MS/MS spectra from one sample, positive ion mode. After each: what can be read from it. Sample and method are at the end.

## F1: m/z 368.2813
LARGE (33-100%): 85.029 [C4H5O2+],368.281 [C21H38NO4+ precursor],69.070 [C5H9+]. MEDIUM (8-33%): 60.081 [C3H10N+],109.101 [C8H13+],95.086 [C7H11+],171.065 [C8H11O4+ loss of C13H27N],97.101 [C7H13+],81.070 [C6H9+]. SMALL (0-8%): 189.164 [C14H21+ loss of C7H17NO4],133.101 [C10H13+],151.112 [C10H15O+],83.086 [C6H11+],144.102 [C7H14NO2+].
acylcarnitine; CAR 14:2; C21H37NO4; [M+H]+. RT = 4.5 min

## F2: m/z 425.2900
LARGE (33-100%): 57.034 [C3H5O+],81.070 [C6H9+],99.081 [C6H11O+],95.086 [C7H11+],93.070 [C7H9+],133.101 [C10H13+],59.050 [C3H7O+],107.086 [C8H11+],157.123 [C9H17O2+]. MEDIUM (8-33%): 121.102 [C9H13+],353.249 [C24H33O2+ loss of H8O4],119.086 [C9H11+],147.117 [C11H15+],109.101 [C8H13+].
Ion C24H41O6+, likely [M+H]+ of C24H40O6; structure open. (p = 0.74). RT = 4.5 min.
Candidates for C24H40O6 [M+H]+, with the chance of each: muqubilone, CC(=O)CCCC(C)(C)C(=O)CCC(C)=CCCC1(C)CCC(C(C)C(=O)O)OO1 (0.23) | CCC1C(CCCCCCC2(C)CC(C)(CC(=O)O)OO2)C2C(O)C(O)C=C(C)C12 (0.04) | not listed (0.73)

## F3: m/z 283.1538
LARGE (33-100%): 209.118 [C12H17O3+ loss of C3H6O2],265.143 [C15H21O4+ loss of H2O],191.107 [C12H15O2+ loss of C3H8O3],149.097 [C10H13O+ loss of C5H10O4],205.123 [C13H17O2+ loss of C2H6O3],221.117 [C13H17O3+ loss of C2H6O2],242.285. MEDIUM (8-33%): 247.170,237.148 [C14H21O3+ loss of CH2O2],163.112 [C11H15O+ loss of C4H8O4],95.086 [C7H11+ loss of C8H12O5],93.070 [C7H9+ loss of C8H14O5],81.070 [C6H9+],125.096 [C8H13O+ loss of C7H10O4].
Ion formula C15H23O5+; adduct and structure open. (p = 0.99). RT = 4.5 min

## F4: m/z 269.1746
LARGE (33-100%): 135.081 [C9H11O+ loss of C6H14O3],251.164 [C15H23O3+ loss of H2O],195.102 [C11H15O3+ loss of C4H10O],95.086 [C7H11+ loss of C8H14O4],191.143 [C13H19O+ loss of C2H6O3],81.070 [C6H9+ loss of C9H16O4],93.070 [C7H9+ loss of C8H16O4],219.138 [C14H19O2+ loss of CH6O2],107.086 [C8H11+ loss of C7H14O4],177.128 [C12H17O+ loss of C3H8O3],159.117 [C12H15+ loss of C3H10O4],121.101 [C9H13+ loss of C6H12O4],109.101 [C8H13+ loss of C7H12O4],115.039 [C5H7O3+ loss of C10H18O].
Ion formula C15H25O4+; adduct and structure open. (p = 0.99). RT = 4.5 min

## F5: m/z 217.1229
LARGE (33-100%): 217.123 [C14H17O2+ precursor],157.101 [C12H13+ loss of C2H4O2]. MEDIUM (8-33%): 171.117 [C13H15+ loss of CH2O2],199.112 [C14H15O+ loss of H2O],175.112 [C12H15O+ loss of C2H2O],159.081 [C11H11O+ loss of C3H6O],85.065 [C5H9O+ loss of C9H8O],189.128 [C13H17O+ loss of CO],129.070 [C10H9+ loss of C4H8O2],133.065 [C9H9O+ loss of C5H8O],143.086 [C11H11+ loss of C3H6O2]. SMALL (0-8%): 69.070 [C5H9+ loss of C9H8O2],105.070 [C8H9+ loss of C6H8O2],131.086 [C10H11+ loss of C4H6O2].
Ion formula C14H17O2+; adduct and structure open. (p = 1.00). RT = 4.5 min

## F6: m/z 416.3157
LARGE (33-100%): 76.040 [C2H6NO2+],323.274 [C24H35+ loss of C2H7NO3]. MEDIUM (8-33%): 416.316 [C26H42NO3+ precursor],179.143 [C12H19O+],341.284 [C24H37O+ loss of C2H5NO2],85.065 [C5H9O+],95.086 [C7H11+],81.070 [C6H9+],107.086 [C8H11+],161.133 [C12H17+],135.117 [C10H15+],109.101 [C8H13+],147.117 [C11H15+],149.133 [C11H17+].
Ion formula C26H42NO3+; adduct and structure open. Class: Steroids and steroid derivatives. (p = 1.00). RT = 4.5 min

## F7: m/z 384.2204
LARGE (33-100%): 189.164 [C14H21+ loss of C6H13NO4S],384.221 [C20H34NO4S+ precursor],105.070 [C8H9+],119.086 [C9H11+],132.012 [C4H6NO2S+],133.101 [C10H13+],122.027 [C3H8NO2S+],147.117 [C11H15+],310.183 [C17H28NO2S+ loss of C3H6O2],231.175 [C16H23O+ loss of C4H11NO3S],81.070 [C6H9+],91.054 [C7H7+]. MEDIUM (8-33%): 147.081 [C10H11O+],338.215 [C19H32NO2S+ loss of CH2O2].
Ion C20H34NO4S+, likely [M+H]+ of C20H33NO4S; structure open. (p = 0.72). RT = 4.6 min

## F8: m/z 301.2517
LARGE (33-100%): 283.242 [C21H31+ loss of H2O],301.252 [C21H33O+ precursor]. MEDIUM (8-33%): 147.117 [C11H15+ loss of C10H18O],135.117 [C10H15+ loss of C11H18O],161.133 [C12H17+ loss of C9H16O],95.086 [C7H11+],173.133 [C13H17+ loss of C8H16O],201.164 [C15H21+ loss of C6H12O],81.070 [C6H9+],109.101 [C8H13+ loss of C13H20O],149.133 [C11H17+ loss of C10H16O],107.086 [C8H11+ loss of C13H22O],121.101 [C9H13+ loss of C12H20O],187.148 [C14H19+ loss of C7H14O].
Ion formula C21H33O+; adduct and structure open. Class: Steroids and steroid derivatives. (p = 1.00). RT = 4.6 min

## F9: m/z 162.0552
LARGE (33-100%): 105.034 [C7H5O+ loss of C2H3NO]. MEDIUM (8-33%): 162.055 [C9H8NO2+ precursor],118.065 [C8H8N+ loss of CO2]. SMALL (0-8%): 134.060 [C8H8NO+ loss of CO],144.045 [C9H6NO+ loss of H2O],106.037,119.086.
Ion formula C9H8NO2+; adduct and structure open. (p = 0.99). RT = 4.6 min

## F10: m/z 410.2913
LARGE (33-100%): 410.291 [C23H40NO5+ precursor]. MEDIUM (8-33%): 109.101 [C8H13+],189.164 [C14H21+],67.055 [C5H7+],119.086 [C9H11+],60.081 [C3H10N+],133.101 [C10H13+],85.029 [C4H5O2+],81.070 [C6H9+],99.081 [C6H11O+],95.086 [C7H11+],107.086 [C8H11+],71.086 [C5H11+],91.054 [C7H7+].
Fragments are those of a acylcarnitine. Mass fits CAR 16:3;O, C23H39NO5, as [M+H]+. RT = 4.6 min

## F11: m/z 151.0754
LARGE (33-100%): 151.076 [C9H11O2+ precursor],123.081 [C8H11O+ loss of CO]. MEDIUM (8-33%): 95.086 [C7H11+ loss of C2O2],105.070 [C8H9+ loss of CH2O2],67.055 [C5H7+ loss of C4H4O2]. SMALL (0-8%): 87.004,110.060,81.070 [C6H9+ loss of C3H2O2],133.101,91.054 [C7H7+ loss of C2H4O2],93.070 [C7H9+ loss of C2H2O2],109.065 [C7H9O+ loss of C2H2O],107.086 [C8H11+ loss of CO2],128.019.
Ion formula C9H11O2+; adduct and structure open. May be an in-source fragment. (p = 1.00). RT = 4.6 min

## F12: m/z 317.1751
LARGE (33-100%): 317.175 [C19H25O4+ precursor],179.070 [C10H11O3+ loss of C9H14O]. MEDIUM (8-33%): 219.102 [C13H15O3+ loss of C6H10O],133.065 [C9H9O+ loss of C10H16O3],151.076 [C9H11O2+ loss of C10H14O2]. SMALL (0-8%): 299.164 [C19H23O3+ loss of H2O],161.060 [C10H9O2+ loss of C9H16O2],162.068,175.112 [C12H15O+ loss of C7H10O3],81.070 [C6H9+],180.074,147.081 [C10H11O+ loss of C9H14O3],139.112 [C9H15O+ loss of C10H10O3],109.101.
Ion formula C19H25O4+; adduct and structure open. (p = 0.99). RT = 4.6 min

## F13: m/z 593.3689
LARGE (33-100%): 417.337 [C27H45O3+ loss of C6H8O6],399.326 [C27H43O2+ loss of C6H10O7],141.018 [C6H5O4+],381.316 [C27H41O+]. MEDIUM (8-33%): 97.065 [C6H9O+],177.128 [C12H17O+],81.070 [C6H9+],418.340,109.101 [C8H13+],95.086 [C7H11+]. SMALL (0-8%): 69.070 [C5H9+],159.117 [C12H15+],145.102 [C11H13+],271.206 [C19H27O+].
Ion C33H53O9+, likely [M+H]+ of C33H52O9; structure open. Class: Steroids and steroid derivatives. (p = 0.97). RT = 4.7 min

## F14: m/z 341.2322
LARGE (33-100%): 287.200 [C19H27O2+ loss of 3 H2O],305.211 [C19H29O3+ loss of 2 H2O],95.086 [C7H11+],81.070 [C6H9+],93.070 [C7H9+],99.044 [C5H7O2+],107.086 [C8H11+],277.216 [C18H29O2+ loss of CH2O2 + H2O],259.206 [C18H27O+ loss of CH6O4],119.086 [C9H11+],85.029 [C4H5O2+],133.101 [C10H13+]. MEDIUM (8-33%): 69.070 [C5H9+],109.101 [C8H13+].
Ion formula C19H33O5+; adduct and structure open. (p = 0.93). RT = 4.7 min

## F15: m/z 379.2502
LARGE (33-100%): 379.248 [C22H35O5+ precursor],343.227 [C22H31O3+ loss of 2 H2O],325.216 [C22H29O2+ loss of 3 H2O],81.070 [C6H9+],361.239 [C22H33O4+ loss of H2O],93.070 [C7H9+],95.086 [C7H11+],107.086 [C8H11+]. MEDIUM (8-33%): 133.102 [C10H13+],145.102 [C11H13+],105.070 [C8H9+],315.231 [C21H31O2+ loss of CH2O2 + H2O],131.086 [C10H11+],109.101 [C8H13+].
Tentative composition C22H35O5+. (p = 0.79). RT = 4.7 min

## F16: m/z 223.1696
LARGE (33-100%): 93.070 [C7H9+ loss of C7H14O2],163.148 [C12H19+ loss of C2H4O2],107.086 [C8H11+ loss of C6H12O2],121.101 [C9H13+ loss of C5H10O2],95.086 [C7H11+ loss of C7H12O2],113.964,159.969,81.070 [C6H9+ loss of C8H14O2],67.055 [C5H7+ loss of C9H16O2],149.096 [C10H13O+ loss of C4H10O],109.101 [C8H13+ loss of C6H10O2],205.159 [C14H21O+ loss of H2O],223.171 [C14H23O2+ precursor],79.054 [C6H7+ loss of C8H16O2].
Ion formula C14H23O2+; adduct and structure open. (p = 1.00). RT = 4.7 min

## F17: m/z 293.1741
LARGE (33-100%): 101.060 [C5H9O2+ loss of C12H16O2],129.055 [C6H9O3+ loss of C11H16O],233.154 [C15H21O2+ loss of C2H4O2],261.149 [C16H21O3+ loss of CH4O],293.172 [C17H25O4+ precursor]. MEDIUM (8-33%): 191.107 [C12H15O2+ loss of C5H10O2],59.050 [C3H7O+],197.081 [C10H13O4+ loss of C7H12],81.070 [C6H9+],151.112 [C10H15O+ loss of C7H10O3],95.086 [C7H11+ loss of C10H14O4],137.060 [C8H9O2+ loss of C9H16O2],237.113 [C13H17O4+ loss of C4H8]. SMALL (0-8%): 109.101 [C8H13+ loss of C9H12O4].
Ion C17H25O4+, likely [M+H]+ of C17H24O4; structure open. (p = 0.96). RT = 4.8 min.
Candidates for C17H24O4 [M+H]+, with the chance of each: COC(=O)CCCC(=O)c1cc(C(C)C)c(OC)cc1C (0.11) | methyl 5-(4-ethoxy-2,3,6-trimethylphenyl)-5-oxopentanoate, CCOc1cc(C)c(C(=O)CCCC(=O)OC)c(C)c1C (0.06) | not listed (0.83)

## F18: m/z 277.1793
LARGE (33-100%): 277.179 [C17H25O3+ precursor],149.096 [C10H13O+ loss of C7H12O2],81.070 [C6H9+ loss of C11H16O3],245.154 [C16H21O2+ loss of CH4O],119.086 [C9H11+ loss of C8H14O3],121.101 [C9H13+ loss of C8H12O3],199.148 [C15H19+ loss of C2H6O3],133.101 [C10H13+ loss of C7H12O3],185.133 [C14H17+ loss of C3H8O3],137.096 [C9H13O+ loss of C8H12O2],203.143 [C14H19O+ loss of C3H6O2]. MEDIUM (8-33%): 161.096 [C11H13O+ loss of C6H12O2],109.065 [C7H9O+ loss of C10H16O2],93.070 [C7H9+ loss of C10H16O3].
Ion formula C17H25O3+; adduct and structure open. (p = 1.00). RT = 4.8 min

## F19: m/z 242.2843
LARGE (33-100%): 242.285 [C16H36N+ precursor],57.070 [C4H9+ loss of C12H27N]. MEDIUM (8-33%): 71.086 [C5H11+ loss of C11H25N],85.101 [C6H13+ loss of C10H23N]. SMALL (0-8%): 81.070,133.101,95.086,93.070,147.117,69.070 [C5H9+ loss of C11H27N],119.086,130.050,161.096,109.101.
Ion formula C16H36N+; adduct and structure open. Class: Organonitrogen compounds. (p = 1.00). RT = 4.8 min

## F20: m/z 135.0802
LARGE (33-100%): 107.086 [C8H11+ loss of CO],106.065,135.080 [C9H11O+ precursor],91.054 [C7H7+ loss of C2H4O]. MEDIUM (8-33%): 79.055 [C6H7+ loss of C3H4O],105.070 [C8H9+ loss of CH2O],105.034 [C7H5O+ loss of C2H6],109.065 [C7H9O+ loss of C2H2]. SMALL (0-8%): 93.070 [C7H9+ loss of C2H2O],71.029,108.089,107.050,95.049.
Ion formula C9H11O+; adduct and structure open. Class: Benzene and substituted derivatives. May be an in-source fragment. (p = 1.00). RT = 4.8 min

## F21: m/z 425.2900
LARGE (33-100%): 107.086 [C8H11+],389.270 [C24H37O4+ loss of 2 H2O],81.070 [C6H9+],371.259 [C24H35O3+ loss of 3 H2O],95.086 [C7H11+],133.101 [C10H13+],353.249 [C24H33O2+ loss of H8O4],93.070 [C7H9+],119.086 [C9H11+],109.102 [C8H13+],121.102 [C9H13+],69.070 [C5H9+],131.086 [C10H11+],175.112 [C12H15O+].
Ion C24H41O6+, likely [M+H]+ of C24H40O6; structure open. (p = 0.84). RT = 4.9 min.
Candidates for C24H40O6 [M+H]+, with the chance of each: muqubilone, CC(=O)CCCC(C)(C)C(=O)CCC(C)=CCCC1(C)CCC(C(C)C(=O)O)OO1 (0.40) | GEX1Q5, CC(=CC=CC(C)CC1(C)OC1C(C)C(O)C(C)O)C1OC(CC(=O)O)CCC1C (0.05) | not listed (0.55)

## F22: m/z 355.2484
LARGE (33-100%): 99.044 [C5H7O2+],301.216 [C20H29O2+ loss of 3 H2O],107.086 [C8H11+]. MEDIUM (8-33%): 149.096 [C10H13O+],81.070 [C6H9+],133.102 [C10H13+],95.086 [C7H11+],319.228 [C20H31O3+ loss of 2 H2O],119.085 [C9H11+],93.070 [C7H9+],109.101 [C8H13+],85.029 [C4H5O2+],273.222 [C19H29O+ loss of CH6O4],105.070 [C8H9+].
Ion formula C20H35O5+; adduct and structure open. (p = 0.99). RT = 4.9 min

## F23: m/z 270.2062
LARGE (33-100%): 86.097 [C5H12N+ loss of C10H16O3],146.118 [C7H16NO2+ loss of C8H12O]. MEDIUM (8-33%): 242.067,97.101 [C7H13+ loss of C8H15NO3],55.055 [C4H7+],270.207 [C15H28NO3+ precursor],210.186 [C13H24NO+ loss of C2H4O2]. SMALL (0-8%): 125.096 [C8H13O+ loss of C7H15NO2],83.086 [C6H11+ loss of C9H17NO3],88.040 [C3H6NO2+ loss of C12H22O],69.070 [C5H9+],81.070 [C6H9+ loss of C9H19NO3],144.102,243.069.
Ion formula C15H28NO3+; adduct and structure open. Class: Carboxylic acids and derivatives. (p = 1.00). RT = 4.9 min.
Candidates for C15H27NO3 [M+H]+, with the chance of each: methyl (2R)-4-methyl-2-[[(E)-oct-2-enoyl]amino]pentanoate, CCCCCC=CC(=O)NC(CC(C)C)C(=O)OC (0.10) | not listed (0.90)

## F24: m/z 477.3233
LARGE (33-100%): 81.070 [C6H9+],119.086 [C9H11+],99.081 [C6H11O+],95.086 [C7H11+],93.070 [C7H9+],121.102 [C9H13+]. MEDIUM (8-33%): 111.044 [C6H7O2+],135.081 [C9H11O+],107.086 [C8H11+],85.065 [C5H9O+],67.055 [C5H7+],133.102 [C10H13+],105.070 [C8H9+],109.101 [C8H13+].
Ion formula C28H45O6+; adduct and structure open. (p = 1.00). RT = 4.9 min

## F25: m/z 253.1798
LARGE (33-100%): 221.154 [C14H21O2+ loss of CH4O],193.159 [C13H21O+ loss of C2H4O2]. MEDIUM (8-33%): 175.148 [C13H19+ loss of C2H6O3],151.076 [C9H11O2+ loss of C6H14O],119.086 [C9H11+ loss of C6H14O3]. SMALL (0-8%): 203.143 [C14H19O+ loss of CH6O2],105.070 [C8H9+ loss of C7H16O3],133.101 [C10H13+ loss of C5H12O3],222.158,165.091 [C10H13O2+ loss of C5H12O],95.086 [C7H11+ loss of C8H14O3],253.180 [C15H25O3+ precursor],147.081,133.065.
Ion C15H25O3+, likely [M+H]+ of C15H24O3; structure open. (p = 0.95). RT = 4.9 min

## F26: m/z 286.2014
LARGE (33-100%): 219.138 [C14H19O2+ loss of CH9NO2],251.164 [C15H23O3+ loss of H2O + NH3],85.029 [C4H5O2+],191.143 [C13H19O+ loss of C2H9NO3]. MEDIUM (8-33%): 93.070 [C7H9+ loss of C8H19NO4],149.133 [C11H17+ loss of C4H11NO4],190.987,95.086 [C7H11+ loss of C8H17NO4],209.154 [C13H21O2+ loss of C2H7NO2],81.070 [C6H9+],177.128 [C12H17O+ loss of C3H11NO3],98.976,107.086 [C8H11+ loss of C7H17NO4],173.133 [C13H17+ loss of C2H11NO4].
Ion C15H28NO4+, likely [M+NH4]+ of C15H24O4; structure open. (p = 0.99). RT = 5.0 min.
Candidates for C15H24O4 [M+NH4]+, with the chance of each: methyl 2-[(3R,5R)-5-heptyl-2-oxooxolan-3-yl]prop-2-enoate, C=C(C(=O)OC)C1CC(CCCCCCC)OC1=O (0.08) | CCCCCCCC1OC(=O)C=C(C)C1C(=O)OC (0.03) | not listed (0.89)

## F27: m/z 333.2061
LARGE (33-100%): 165.091 [C10H13O2+ loss of C10H16O2]. MEDIUM (8-33%): 203.107 [C13H15O2+ loss of C7H14O2],301.180 [C19H25O3+ loss of CH4O],149.096 [C10H13O+ loss of C10H16O3],283.169 [C19H23O2+ loss of CH6O2],177.091 [C11H13O2+ loss of C9H16O2],333.205 [C20H29O4+ precursor],97.101 [C7H13+]. SMALL (0-8%): 205.123 [C13H17O2+ loss of C7H12O2],273.149 [C17H21O3+ loss of C3H8O],189.091 [C12H13O2+ loss of C8H16O2],109.101 [C8H13+],191.107 [C12H15O2+ loss of C8H14O2],125.096 [C8H13O+].
Ion C20H29O4+, likely [M+H]+ of C20H28O4; structure open. (p = 0.95). RT = 5.0 min

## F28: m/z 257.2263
LARGE (33-100%): 257.227 [C19H29+ precursor],93.070 [C7H9+ loss of C12H20],161.133 [C12H17+ loss of C7H12],95.086 [C7H11+ loss of C12H18]. MEDIUM (8-33%): 81.070 [C6H9+ loss of C13H20],147.117 [C11H15+ loss of C8H14],107.086 [C8H11+ loss of C11H18],175.148 [C13H19+ loss of C6H10],135.117 [C10H15+ loss of C9H14],121.101 [C9H13+ loss of C10H16],149.133 [C11H17+ loss of C8H12],109.101 [C8H13+ loss of C11H16],163.148 [C12H19+ loss of C7H10],83.086 [C6H11+ loss of C13H18].
Ion formula C19H29+; adduct and structure open. Class: Steroids and steroid derivatives. (p = 1.00). RT = 5.0 min.
Candidates, with the chance of each: Androstane-3,17-diol, CC12CCC3C(CCC4CC(O)CCC43C)C1CCC2O as [M+H-2H2O]+ (0.08) | CC12CCCC1C1CC=C3CC(O)CCC3(C)C1CC2 as [M+H-H2O]+ (0.08) | CC12CCCC=C1CCC1C2CCC2(C)C(O)CCC12 as [M+H-H2O]+ (0.08) | not listed (0.76)

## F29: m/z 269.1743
LARGE (33-100%): 251.164 [C15H23O3+ loss of H2O],209.154 [C13H21O2+ loss of C2H4O2]. MEDIUM (8-33%): 191.143 [C13H19O+ loss of C2H6O3],237.149 [C14H21O3+ loss of CH4O],219.138 [C14H19O2+ loss of CH6O2],209.118 [C12H17O3+ loss of C3H8O],107.086 [C8H11+ loss of C7H14O4],95.086 [C7H11+ loss of C8H14O4],165.128 [C11H17O+ loss of C4H8O3],252.168,81.070 [C6H9+ loss of C9H16O4],121.101 [C9H13+ loss of C6H12O4],135.081 [C9H11O+ loss of C6H14O3],93.070 [C7H9+ loss of C8H16O4].
Ion formula C15H25O4+; adduct and structure open. (p = 1.00). RT = 5.0 min

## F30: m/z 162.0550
LARGE (33-100%): 105.034 [C7H5O+ loss of C2H3NO]. MEDIUM (8-33%): 162.055 [C9H8NO2+ precursor],118.065 [C8H8N+ loss of CO2]. SMALL (0-8%): 134.060 [C8H8NO+ loss of CO],144.045 [C9H6NO+ loss of H2O],106.037.
Ion formula C9H8NO2+; adduct and structure open. (p = 0.99). RT = 5.0 min

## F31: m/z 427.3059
LARGE (33-100%): 81.070 [C6H9+],133.101 [C10H13+],109.101 [C8H13+],95.086 [C7H11+],261.185,93.070 [C7H9+],373.275 [C24H37O3+ loss of 3 H2O],107.085 [C8H11+],355.264 [C24H35O2+ loss of H8O4],67.055 [C5H7+],151.112 [C10H15O+],121.101 [C9H13+],409.297 [C24H41O5+ loss of H2O],161.133 [C12H17+].
Tentative composition C24H43O6+. Another ion of the same compound would help confirm this. (p = 0.79). RT = 5.1 min

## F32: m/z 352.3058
LARGE (33-100%): 89.060,195.123 [C8H19O5+ loss of C10H23N],335.279 [C18H39O5+ loss of NH3],85.101 [C6H13+],133.086,71.086 [C5H11+],57.070 [C4H9+]. MEDIUM (8-33%): 149.096 [C10H13O+],317.211,187.112,285.185,97.101 [C7H13+],83.086 [C6H11+],177.113.
Ion C18H42NO5+, likely [M+NH4]+ of C18H38O5; structure open. Class: Organooxygen compounds. (p = 0.93). RT = 5.1 min.
Candidates for C18H38O5 [M+NH4]+, with the chance of each: 2-[2-[2-(2-decoxyethoxy)ethoxy]ethoxy]ethanol, CCCCCCCCCCOCCOCCOCCOCCO (0.19) | not listed (0.81)

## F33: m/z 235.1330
LARGE (33-100%): 235.133 [C14H19O3+ precursor],105.070 [C8H9+ loss of C6H10O3],161.133 [C12H17+ loss of C2H2O3],119.086 [C9H11+ loss of C5H8O3],69.070 [C5H9+ loss of C9H10O3],107.086 [C8H11+ loss of C6H8O3]. MEDIUM (8-33%): 133.065 [C9H9O+ loss of C5H10O2],93.070 [C7H9+ loss of C7H10O3],81.070 [C6H9+ loss of C8H10O3],91.054 [C7H7+ loss of C7H12O3],95.086 [C7H11+ loss of C7H8O3],149.133,133.101 [C10H13+ loss of C4H6O3],175.148.
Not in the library, but it fragments like 8a-methyl-3,5-dimethylidene-dodecahydronaphtho[2,3-b]furan-2-one (C=C1C(=O)OC2CC3(C)CCCC(=C)C3CC12) offset by +1.9793 = +O -CH2. That gives C14H18O3 ([M+H]+). The formula is firmer than the structure. RT = 5.1 min

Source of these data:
Species: Homo sapiens
Mass spectrometer: Q Exactive
Study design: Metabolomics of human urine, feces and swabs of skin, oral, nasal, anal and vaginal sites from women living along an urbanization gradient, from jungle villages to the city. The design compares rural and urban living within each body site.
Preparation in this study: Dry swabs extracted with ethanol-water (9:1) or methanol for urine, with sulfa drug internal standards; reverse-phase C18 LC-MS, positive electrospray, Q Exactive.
Run details: method: C18 positive ESI, Q Exactive; material: urine; clinical group: healthy; extract: methanol
Data set: Amerindians UrbanizationGradient
Keywords: feces, urine, skin, urban
